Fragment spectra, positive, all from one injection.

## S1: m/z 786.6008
184.072 999 C9H12O4+•
185.073 48
717.604 83
718.609 45
783.188 314
784.188 316
784.587 41
Assignment: phosphatidylcholine; PC 36:2; C44H84NO8P; [M+H]+. Retention 627 s.

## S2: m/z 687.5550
121.101 19 C9H13+
239.235 15
265.256 24
383.314 130 C21H44NaO4+
384.316 36
405.299 54
406.299 18
409.331 82
410.341 20
411.340 12
431.313 37 C25H44NaO4+
432.316 20
577.522 87 C37H69O4+ (C4H7NaO2 lost)
578.525 33
579.525 14
599.499 65 C37H68NaO4+ (C4H8O2 lost)
600.505 29
685.434 71
687.556 999 C41H76NaO6+ (precursor)
Assignment: Likely formula C41H76O6 ([M+Na]+, ion C41H76NaO6+). Likely class: Glycerolipids. Confidence 0.99. Retention 686 s.

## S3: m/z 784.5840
146.981 110
184.072 999 C5H15NO4P+
185.078 66
598.553 234
599.560 120 C37H75O5+ (C7H8NO3P lost)
722.545 263 C42H77NO6P+ (C2H6O2 lost)
723.555 134 C42H78NO6P+•
724.554 43
781.624 132
782.625 128
784.583 34 C44H83NO8P+ (precursor)
Assignment: Likely formula C44H82NO8P ([M+H]+, ion C44H83NO8P+). Likely class: Glycerophospholipids. Confidence 1.00. Retention 788 s.

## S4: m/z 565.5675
281.296 113 C18H37N2+
282.279 889 C18H36NO+
283.283 211
299.305 243 C18H39N2O+
300.316 30
309.325 142
310.310 999 C20H40NO+
311.314 209
327.337 238 C20H43N2O+
328.342 39
565.568 57 C36H73N2O2+ (precursor)
Assignment: Likely formula C36H72N2O2 ([M+H]+, ion C36H73N2O2+). Likely class: Fatty Acyls. Confidence 0.99. Retention 786 s.
Candidates for C36H72N2O2 [M+H]+, with the chance of each: N-[2-(hexadecanoylamino)ethyl]octadecanamide, CCCCCCCCCCCCCCCCCC(=O)NCCNC(=O)CCCCCCCCCCCCCCC 59% | other 41%

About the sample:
Mass spectrometer: maXis
Study design: Metabolite profiling of commercial and homemade yogurts, milk with yogurt culture, and organic milk from a food metabolomics class project. Samples differ by product type and brand, with a few runs of solvent blanks and standards.
Run type: blank
Method: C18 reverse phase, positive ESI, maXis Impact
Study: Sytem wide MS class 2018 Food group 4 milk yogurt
Tags: yogurt, milk, food, GFOP
